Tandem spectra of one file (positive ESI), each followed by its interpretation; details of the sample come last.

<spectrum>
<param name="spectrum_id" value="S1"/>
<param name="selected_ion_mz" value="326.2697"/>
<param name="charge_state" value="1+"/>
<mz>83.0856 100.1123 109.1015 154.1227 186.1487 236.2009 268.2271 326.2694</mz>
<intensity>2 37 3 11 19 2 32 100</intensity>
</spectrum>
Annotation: Fragments: 268.2271 C16H30NO2+, 186.1487 C10H20NO2+, 154.1227 C9H16NO+, 100.1123 C6H14N+. Ion formula C19H36NO3+; adduct and structure open. Retention 6.1 min.

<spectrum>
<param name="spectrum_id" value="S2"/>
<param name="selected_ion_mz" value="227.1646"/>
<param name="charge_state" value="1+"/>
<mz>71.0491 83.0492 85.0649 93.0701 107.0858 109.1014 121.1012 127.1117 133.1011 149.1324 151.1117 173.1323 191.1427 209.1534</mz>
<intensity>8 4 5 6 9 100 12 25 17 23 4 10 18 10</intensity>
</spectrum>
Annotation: Main product ions: 191.1427 C13H19O+, 173.1323 C13H17+, 149.1324 C11H17+, 133.1011 C10H13+, 127.1117 C8H15O+, 109.1014 C8H13+. Ion formula C13H23O3+; adduct and structure open. Retention 6.1 min.

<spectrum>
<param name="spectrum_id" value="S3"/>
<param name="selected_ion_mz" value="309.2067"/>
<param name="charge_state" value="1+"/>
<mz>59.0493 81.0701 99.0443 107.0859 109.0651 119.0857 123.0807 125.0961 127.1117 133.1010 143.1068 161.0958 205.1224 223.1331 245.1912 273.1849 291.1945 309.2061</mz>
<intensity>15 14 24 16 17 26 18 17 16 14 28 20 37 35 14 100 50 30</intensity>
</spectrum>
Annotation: Assigned ions: 273.1849 C18H25O2+, 223.1331 C13H19O3+, 205.1224 C13H17O2+. Ion formula C18H29O4+; adduct and structure open. Retention 6.7 min.

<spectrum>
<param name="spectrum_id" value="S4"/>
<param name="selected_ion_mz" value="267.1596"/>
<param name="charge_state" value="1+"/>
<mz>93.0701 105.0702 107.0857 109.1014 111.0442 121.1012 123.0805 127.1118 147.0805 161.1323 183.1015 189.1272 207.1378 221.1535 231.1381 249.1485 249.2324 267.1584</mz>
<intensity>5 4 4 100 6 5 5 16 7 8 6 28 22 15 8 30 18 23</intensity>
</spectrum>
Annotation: Peaks explained: 249.1485 C15H21O3+, 109.1014 C8H13+. Ion formula C15H23O4+; adduct and structure open. Retention 6.0 min.

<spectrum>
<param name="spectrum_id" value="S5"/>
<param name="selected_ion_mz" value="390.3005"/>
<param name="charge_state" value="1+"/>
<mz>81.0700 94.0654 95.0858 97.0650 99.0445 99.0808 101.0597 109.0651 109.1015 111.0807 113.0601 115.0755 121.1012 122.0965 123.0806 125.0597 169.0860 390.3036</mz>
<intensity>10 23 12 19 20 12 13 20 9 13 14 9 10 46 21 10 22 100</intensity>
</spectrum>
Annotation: Unassigned. Retention 6.9 min.

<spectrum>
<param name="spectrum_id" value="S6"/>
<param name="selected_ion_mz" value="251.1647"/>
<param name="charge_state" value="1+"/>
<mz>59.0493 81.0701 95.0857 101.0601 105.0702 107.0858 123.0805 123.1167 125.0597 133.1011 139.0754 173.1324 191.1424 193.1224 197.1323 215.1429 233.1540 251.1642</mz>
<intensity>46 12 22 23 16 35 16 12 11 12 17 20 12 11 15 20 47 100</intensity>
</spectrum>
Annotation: Fragments: 233.1540 C15H21O2+, 59.0493 C3H7O+. Ion formula C15H23O3+; adduct and structure open. Retention 6.4 min.

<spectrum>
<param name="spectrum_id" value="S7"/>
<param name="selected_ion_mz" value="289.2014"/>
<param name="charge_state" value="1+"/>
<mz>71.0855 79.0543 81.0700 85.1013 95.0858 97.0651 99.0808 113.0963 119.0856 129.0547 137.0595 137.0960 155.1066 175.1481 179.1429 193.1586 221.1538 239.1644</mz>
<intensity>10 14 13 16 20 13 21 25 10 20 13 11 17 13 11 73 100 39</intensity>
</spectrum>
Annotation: Likely formula C15H28O5 ([M+H]+, ion C15H29O5+). Retention 6.4 min.

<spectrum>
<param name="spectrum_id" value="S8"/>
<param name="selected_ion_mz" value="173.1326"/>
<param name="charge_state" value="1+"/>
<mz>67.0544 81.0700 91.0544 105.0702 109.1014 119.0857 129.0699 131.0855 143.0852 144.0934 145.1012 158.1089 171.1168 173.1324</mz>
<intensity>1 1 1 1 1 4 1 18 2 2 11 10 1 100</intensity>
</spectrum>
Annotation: Main product ions: 145.1012 C11H13+, 131.0855 C10H11+, 119.0857 C9H11+. Ion formula C13H17+; adduct and structure open. Retention 6.0 min.

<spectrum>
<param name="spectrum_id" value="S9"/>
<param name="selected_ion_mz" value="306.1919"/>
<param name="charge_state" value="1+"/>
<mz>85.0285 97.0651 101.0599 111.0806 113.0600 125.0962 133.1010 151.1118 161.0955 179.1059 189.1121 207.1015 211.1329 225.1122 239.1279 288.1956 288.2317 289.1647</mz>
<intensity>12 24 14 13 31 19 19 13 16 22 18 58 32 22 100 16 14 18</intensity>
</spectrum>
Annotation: Peaks explained: 239.1279 C13H19O4+, 211.1329 C12H19O3+, 207.1015 C12H15O3+. Likely formula C14H24O6 ([M+NH4]+, ion C14H28NO6+). Retention 6.2 min.

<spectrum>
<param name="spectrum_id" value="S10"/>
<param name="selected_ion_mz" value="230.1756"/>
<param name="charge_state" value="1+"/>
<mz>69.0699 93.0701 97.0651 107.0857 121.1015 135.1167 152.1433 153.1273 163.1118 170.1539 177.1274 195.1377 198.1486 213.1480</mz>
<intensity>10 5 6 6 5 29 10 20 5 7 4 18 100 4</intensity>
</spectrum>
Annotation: Fragment formulas: 198.1486 C11H20NO2+, 195.1377 C12H19O2+, 153.1273 C10H17O+, 152.1433 C10H18N+, 135.1167 C10H15+, 69.0699 C5H9+. Ion formula C12H24NO3+; adduct and structure open. Retention 6.6 min.

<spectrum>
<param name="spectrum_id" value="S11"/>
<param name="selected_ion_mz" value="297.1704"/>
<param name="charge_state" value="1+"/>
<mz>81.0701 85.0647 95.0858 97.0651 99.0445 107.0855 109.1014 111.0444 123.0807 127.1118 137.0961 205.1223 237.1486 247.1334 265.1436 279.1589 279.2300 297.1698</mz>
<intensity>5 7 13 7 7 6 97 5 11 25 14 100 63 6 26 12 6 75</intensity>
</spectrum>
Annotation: Fragment formulas: 205.1223 C13H17O2+, 109.1014 C8H13+. Ion formula C16H25O5+; adduct and structure open. Retention 6.8 min.

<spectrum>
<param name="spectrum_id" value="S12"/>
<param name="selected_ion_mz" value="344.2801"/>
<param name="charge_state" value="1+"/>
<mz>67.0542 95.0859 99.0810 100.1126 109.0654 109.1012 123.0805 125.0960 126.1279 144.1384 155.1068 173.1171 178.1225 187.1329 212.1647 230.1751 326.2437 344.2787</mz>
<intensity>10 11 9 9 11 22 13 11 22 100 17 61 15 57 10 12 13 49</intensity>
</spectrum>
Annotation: Fragment formulas: 187.1329 C10H19O3+, 173.1171 C9H17O3+, 155.1068 C9H15O2+, 144.1384 C8H18NO+, 126.1279 C8H16N+, 109.1012 C8H13+. Tentative composition C19H38NO4+. Retention 6.4 min.

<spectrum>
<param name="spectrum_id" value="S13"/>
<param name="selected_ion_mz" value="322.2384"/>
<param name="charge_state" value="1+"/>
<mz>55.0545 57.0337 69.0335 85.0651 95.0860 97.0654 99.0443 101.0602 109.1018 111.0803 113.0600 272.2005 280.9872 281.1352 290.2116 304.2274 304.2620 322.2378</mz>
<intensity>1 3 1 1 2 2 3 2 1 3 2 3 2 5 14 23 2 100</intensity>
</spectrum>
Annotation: Main product ions: 304.2274 C19H30NO2+, 290.2116 C18H28NO2+, 272.2005 C18H26NO+, 111.0803 C7H11O+, 99.0443 C5H7O2+, 57.0337 C3H5O+. Ion formula C19H32NO3+; adduct and structure open. Retention 6.6 min.

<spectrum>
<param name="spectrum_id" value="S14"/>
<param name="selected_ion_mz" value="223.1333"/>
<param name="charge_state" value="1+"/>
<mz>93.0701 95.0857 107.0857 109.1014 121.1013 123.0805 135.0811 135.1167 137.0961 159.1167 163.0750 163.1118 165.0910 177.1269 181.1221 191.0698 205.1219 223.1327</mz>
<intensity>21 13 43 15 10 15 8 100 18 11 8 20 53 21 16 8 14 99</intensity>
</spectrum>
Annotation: Assigned ions: 165.0910 C10H13O2+, 135.1167 C10H15+, 107.0857 C8H11+, 93.0701 C7H9+. Ion formula C13H19O3+; adduct and structure open. Retention 6.5 min.

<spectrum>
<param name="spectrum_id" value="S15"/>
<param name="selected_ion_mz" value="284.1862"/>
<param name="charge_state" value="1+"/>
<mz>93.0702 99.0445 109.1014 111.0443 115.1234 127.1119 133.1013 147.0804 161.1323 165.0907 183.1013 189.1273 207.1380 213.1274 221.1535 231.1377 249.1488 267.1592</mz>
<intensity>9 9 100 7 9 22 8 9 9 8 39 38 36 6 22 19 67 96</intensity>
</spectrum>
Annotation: Fragments: 267.1592 C15H23O4+, 249.1488 C15H21O3+, 109.1014 C8H13+. Likely formula C15H22O4 ([M+NH4]+, ion C15H26NO4+). Retention 6.0 min.

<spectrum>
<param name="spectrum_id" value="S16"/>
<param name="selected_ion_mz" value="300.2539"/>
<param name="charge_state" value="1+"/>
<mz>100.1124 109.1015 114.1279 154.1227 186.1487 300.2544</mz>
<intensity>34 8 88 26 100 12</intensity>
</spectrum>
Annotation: Fragment formulas: 186.1487 C10H20NO2+, 114.1279 C7H16N+. Tentative composition C17H34NO3+. Retention 6.4 min.

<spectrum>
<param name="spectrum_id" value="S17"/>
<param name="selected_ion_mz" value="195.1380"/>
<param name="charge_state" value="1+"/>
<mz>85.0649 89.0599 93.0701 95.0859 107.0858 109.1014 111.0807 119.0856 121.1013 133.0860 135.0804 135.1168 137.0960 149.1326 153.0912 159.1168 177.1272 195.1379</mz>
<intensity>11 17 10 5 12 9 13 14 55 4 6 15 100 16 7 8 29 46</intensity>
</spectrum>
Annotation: Fragment formulas: 177.1272 C12H17O+, 149.1326 C11H17+. Ion formula C12H19O2+; adduct and structure open. Retention 6.1 min.

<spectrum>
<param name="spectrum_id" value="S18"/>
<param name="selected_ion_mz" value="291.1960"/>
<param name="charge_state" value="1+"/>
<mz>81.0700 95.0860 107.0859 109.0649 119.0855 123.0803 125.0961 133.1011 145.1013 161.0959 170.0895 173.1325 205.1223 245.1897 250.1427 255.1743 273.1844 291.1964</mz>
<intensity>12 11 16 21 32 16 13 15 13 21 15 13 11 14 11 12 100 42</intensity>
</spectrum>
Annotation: Peaks explained: 273.1844 C18H25O2+, 161.0959 C11H13O+, 133.1011 C10H13+, 119.0855 C9H11+, 109.0649 C7H9O+, 107.0859 C8H11+. Ion formula C18H27O3+; adduct and structure open. Retention 6.7 min.

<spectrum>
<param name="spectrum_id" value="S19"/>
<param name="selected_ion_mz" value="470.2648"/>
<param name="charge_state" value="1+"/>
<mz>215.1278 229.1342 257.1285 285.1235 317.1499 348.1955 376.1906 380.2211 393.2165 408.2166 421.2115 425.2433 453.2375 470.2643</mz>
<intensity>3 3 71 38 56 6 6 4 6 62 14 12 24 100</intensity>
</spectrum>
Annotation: Ion formula C26H36N3O5+; adduct and structure open. Retention 6.4 min.

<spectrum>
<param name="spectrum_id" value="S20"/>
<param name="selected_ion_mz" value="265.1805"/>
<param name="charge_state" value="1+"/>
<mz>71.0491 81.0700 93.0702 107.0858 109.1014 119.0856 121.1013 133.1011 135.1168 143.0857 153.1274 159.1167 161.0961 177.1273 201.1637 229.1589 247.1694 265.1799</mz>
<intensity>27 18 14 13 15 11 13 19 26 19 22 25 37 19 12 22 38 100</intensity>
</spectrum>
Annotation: Fragments: 247.1694 C16H23O2+, 161.0961 C11H13O+. Ion formula C16H25O3+; adduct and structure open. Retention 6.4 min.

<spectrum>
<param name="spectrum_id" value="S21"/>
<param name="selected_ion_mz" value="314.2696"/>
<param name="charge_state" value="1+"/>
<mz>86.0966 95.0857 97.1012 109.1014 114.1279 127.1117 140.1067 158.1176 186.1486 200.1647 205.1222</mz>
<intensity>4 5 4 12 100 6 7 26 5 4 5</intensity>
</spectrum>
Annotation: Fragment formulas: 186.1486 C10H20NO2+, 158.1176 C8H16NO2+, 127.1117 C8H15O+, 109.1014 C8H13+, 97.1012 C7H13+, 95.0857 C7H11+. Ion formula C18H36NO3+; adduct and structure open. Retention 6.8 min.

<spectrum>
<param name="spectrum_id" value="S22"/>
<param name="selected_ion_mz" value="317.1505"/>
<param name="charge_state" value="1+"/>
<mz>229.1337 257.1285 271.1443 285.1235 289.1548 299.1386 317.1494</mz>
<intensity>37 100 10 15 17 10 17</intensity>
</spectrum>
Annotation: Fragments: 299.1386 C17H19N2O3+, 289.1548 C16H21N2O3+, 285.1235 C16H17N2O3+, 271.1443 C16H19N2O2+, 257.1285 C15H17N2O2+, 229.1337 C14H17N2O+. Ion formula C17H21N2O4+; adduct and structure open. Co-elutes with S19, which gives this ion as a fragment: possibly formed in the source. Retention 6.4 min.

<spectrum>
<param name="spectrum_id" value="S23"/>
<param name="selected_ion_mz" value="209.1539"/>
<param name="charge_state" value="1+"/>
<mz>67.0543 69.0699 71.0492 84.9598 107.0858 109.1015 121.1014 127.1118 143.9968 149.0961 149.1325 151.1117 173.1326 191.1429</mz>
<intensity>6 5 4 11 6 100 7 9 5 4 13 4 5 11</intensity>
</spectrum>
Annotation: Main product ions: 191.1429 C13H19O+, 149.1325 C11H17+, 109.1015 C8H13+. Ion formula C13H21O2+; adduct and structure open. Retention 6.2 min.

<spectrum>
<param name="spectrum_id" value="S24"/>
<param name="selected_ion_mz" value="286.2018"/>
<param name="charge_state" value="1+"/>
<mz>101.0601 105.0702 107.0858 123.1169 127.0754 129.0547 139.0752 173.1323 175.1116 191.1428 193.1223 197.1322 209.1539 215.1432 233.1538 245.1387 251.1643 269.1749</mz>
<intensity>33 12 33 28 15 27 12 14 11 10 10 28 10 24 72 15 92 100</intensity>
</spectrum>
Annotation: Peaks explained: 269.1749 C15H25O4+, 251.1643 C15H23O3+. Ion formula C15H28NO4+; adduct and structure open. Retention 6.4 min.

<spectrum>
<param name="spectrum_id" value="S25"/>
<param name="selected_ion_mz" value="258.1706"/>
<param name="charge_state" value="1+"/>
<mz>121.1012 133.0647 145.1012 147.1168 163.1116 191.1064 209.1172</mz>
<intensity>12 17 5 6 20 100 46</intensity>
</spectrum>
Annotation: Fragment formulas: 209.1172 C12H17O3+, 191.1064 C12H15O2+, 163.1116 C11H15O+, 133.0647 C9H9O+. Ion formula C13H24NO4+; adduct and structure open. Retention 6.7 min.

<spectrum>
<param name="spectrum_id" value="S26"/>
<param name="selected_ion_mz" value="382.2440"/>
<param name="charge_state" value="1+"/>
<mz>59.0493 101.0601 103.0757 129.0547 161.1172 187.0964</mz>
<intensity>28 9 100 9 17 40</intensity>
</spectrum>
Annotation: Main product ions: 187.0964 C9H15O4+, 161.1172 C8H17O3+, 103.0757 C5H11O2+, 59.0493 C3H7O+. Likely formula C17H32O8 ([M+NH4]+, ion C17H36NO8+). Retention 6.7 min.

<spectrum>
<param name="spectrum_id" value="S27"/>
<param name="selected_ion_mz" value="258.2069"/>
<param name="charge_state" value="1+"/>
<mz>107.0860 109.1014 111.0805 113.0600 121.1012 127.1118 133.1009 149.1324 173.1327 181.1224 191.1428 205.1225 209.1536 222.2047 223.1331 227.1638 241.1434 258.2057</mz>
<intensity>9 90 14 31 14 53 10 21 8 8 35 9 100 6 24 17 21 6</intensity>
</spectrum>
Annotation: Peaks explained: 209.1536 C13H21O2+, 191.1428 C13H19O+, 149.1324 C11H17+, 127.1118 C8H15O+, 113.0600 C6H9O2+, 109.1014 C8H13+. Likely formula C14H24O3 ([M+NH4]+, ion C14H28NO3+). Retention 6.0 min.

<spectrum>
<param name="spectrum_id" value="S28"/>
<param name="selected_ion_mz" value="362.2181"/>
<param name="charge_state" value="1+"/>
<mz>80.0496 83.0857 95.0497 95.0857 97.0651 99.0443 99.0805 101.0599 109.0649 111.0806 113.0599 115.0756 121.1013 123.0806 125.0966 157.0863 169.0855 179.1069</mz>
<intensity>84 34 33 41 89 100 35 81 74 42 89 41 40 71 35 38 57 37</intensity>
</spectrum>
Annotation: Peaks explained: 169.0855 C9H13O3+, 113.0599 C6H9O2+, 109.0649 C7H9O+, 101.0599 C5H9O2+, 99.0443 C5H7O2+, 97.0651 C6H9O+. Ion formula C17H32NO7+; adduct and structure open. Retention 6.9 min.

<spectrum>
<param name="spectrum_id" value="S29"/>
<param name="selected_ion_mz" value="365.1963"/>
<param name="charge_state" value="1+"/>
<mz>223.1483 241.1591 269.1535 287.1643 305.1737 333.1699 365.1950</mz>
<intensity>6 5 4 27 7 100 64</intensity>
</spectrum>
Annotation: Fragments: 333.1699 C19H25O5+, 287.1643 C18H23O3+, 269.1535 C18H21O2+, 241.1591 C17H21O+, 223.1483 C17H19+. Ion formula C20H29O6+; adduct and structure open. Retention 6.7 min.

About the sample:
Listed for the study as a whole: environmental samples, Synechococcus
Instrument: Q Exactive
Sample: method: positive mode, Q Exactive, MS2 DDA; material: Synechococcus algae extract only
Project: DOM LCMS Interlab Ring Trial - Lab 2
